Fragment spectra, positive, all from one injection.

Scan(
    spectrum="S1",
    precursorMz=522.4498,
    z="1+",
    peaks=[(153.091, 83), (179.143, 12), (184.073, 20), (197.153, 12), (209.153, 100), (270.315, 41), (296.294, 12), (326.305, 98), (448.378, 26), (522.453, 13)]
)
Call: Ion C32H60NO4+, likely [M+H]+ of C32H59NO4; structure open. Confidence 0.84. RT 3216 s.
Annotated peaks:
m/z 153.091 C9H13O2+
m/z 179.143 C12H19O+
m/z 184.073 C9H12O4+•
m/z 197.153 C12H21O2+
m/z 209.153 C13H21O2+
m/z 270.315 C18H40N+
m/z 296.294 C19H38NO+
m/z 326.305 C20H40NO2+
m/z 448.378 C28H50NO3+ (C4H10O lost)
m/z 522.453 C32H60NO4+ (precursor)

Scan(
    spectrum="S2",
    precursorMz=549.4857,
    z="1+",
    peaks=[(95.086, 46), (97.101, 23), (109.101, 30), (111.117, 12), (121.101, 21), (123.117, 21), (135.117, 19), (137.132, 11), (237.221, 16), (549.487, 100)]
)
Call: Ion C35H65O4+, likely [M+H-H2O]+ of C35H66O5; structure open. Confidence 0.92. RT 3217 s.
Annotated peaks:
m/z 95.086 C7H11+
m/z 97.101 C7H13+
m/z 109.101 C8H13+
m/z 111.117 C8H15+
m/z 121.101 C9H13+
m/z 123.117 C9H15+
m/z 135.117 C10H15+
m/z 137.132 C10H17+
m/z 237.221 C16H29O+
m/z 549.487 C35H65O4+ (precursor)

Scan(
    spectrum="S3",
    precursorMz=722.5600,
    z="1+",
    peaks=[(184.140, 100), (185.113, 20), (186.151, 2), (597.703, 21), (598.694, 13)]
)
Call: No annotation. RT 3238 s.

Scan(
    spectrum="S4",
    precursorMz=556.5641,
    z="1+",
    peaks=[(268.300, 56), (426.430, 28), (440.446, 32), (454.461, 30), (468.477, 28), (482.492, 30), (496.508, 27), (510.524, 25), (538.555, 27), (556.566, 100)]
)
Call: Ion C35H74NO3+, likely [M+H]+ of C35H73NO3; structure open. Confidence 0.83. RT 3261 s.
Annotated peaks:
m/z 268.300 C18H38N+
m/z 426.430 C27H56NO2+
m/z 440.446 C28H58NO2+
m/z 454.461 C29H60NO2+
m/z 468.477 C30H62NO2+ (C5H12O lost)
m/z 482.492 C31H64NO2+ (C4H10O lost)
m/z 496.508 C32H66NO2+ (C3H8O lost)
m/z 510.524 C33H68NO2+ (C2H6O lost)
m/z 538.555 C35H72NO2+ (H2O lost)
m/z 556.566 C35H74NO3+ (precursor)

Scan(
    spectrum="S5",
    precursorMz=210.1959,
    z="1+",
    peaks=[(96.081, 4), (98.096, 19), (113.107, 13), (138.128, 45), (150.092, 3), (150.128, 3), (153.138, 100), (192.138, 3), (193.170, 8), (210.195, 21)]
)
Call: Ion C12H24N3+, likely [M+H]+ of C12H23N3; structure open. Confidence 0.85. RT 3276 s.
Annotated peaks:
m/z 96.081 C6H10N+
m/z 98.096 C6H12N+
m/z 113.107 C6H13N2+ (C6H11N lost)
m/z 138.128 C9H16N+ (C3H8N2 lost)
m/z 153.138 C9H17N2+ (C3H7N lost)
m/z 193.170 C12H21N2+ (NH3 lost)
m/z 210.195 C12H24N3+ (precursor)

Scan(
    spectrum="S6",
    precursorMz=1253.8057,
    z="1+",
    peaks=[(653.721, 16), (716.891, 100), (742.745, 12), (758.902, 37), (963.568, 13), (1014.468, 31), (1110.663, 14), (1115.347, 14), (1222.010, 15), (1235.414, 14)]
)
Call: Not annotated. RT 3293 s.

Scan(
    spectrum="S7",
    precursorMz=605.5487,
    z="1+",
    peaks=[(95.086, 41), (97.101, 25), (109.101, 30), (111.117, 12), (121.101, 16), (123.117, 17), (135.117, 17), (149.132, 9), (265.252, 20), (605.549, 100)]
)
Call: Ion C39H73O4+, likely [M+H-H2O]+ of C39H74O5; structure open. Confidence 0.95. RT 3330 s.
Annotated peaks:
m/z 95.086 C7H11+
m/z 97.101 C7H13+
m/z 109.101 C8H13+
m/z 111.117 C8H15+
m/z 121.101 C9H13+
m/z 123.117 C9H15+
m/z 135.117 C10H15+
m/z 149.132 C11H17+
m/z 265.252 C18H33O+
m/z 605.549 C39H73O4+ (precursor)

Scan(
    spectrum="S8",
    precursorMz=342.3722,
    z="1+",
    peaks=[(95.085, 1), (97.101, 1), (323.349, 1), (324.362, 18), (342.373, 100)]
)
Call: Ion formula C22H48NO+; adduct and structure open. Confidence 0.99. RT 3335 s.
Annotated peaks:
m/z 97.101 C7H13+
m/z 324.362 C22H46N+ (H2O lost)
m/z 342.373 C22H48NO+ (precursor)

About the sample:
Sample origin: Homo sapiens
Acquired on: LTQ Orbitrap Velos
Preparation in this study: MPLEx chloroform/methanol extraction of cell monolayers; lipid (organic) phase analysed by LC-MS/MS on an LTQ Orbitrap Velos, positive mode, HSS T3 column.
Time: 24 h
Material: primary human airway epithelial cells
Method: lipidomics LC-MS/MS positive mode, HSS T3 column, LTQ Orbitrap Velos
Treatment: icMERS-CoV infection
Data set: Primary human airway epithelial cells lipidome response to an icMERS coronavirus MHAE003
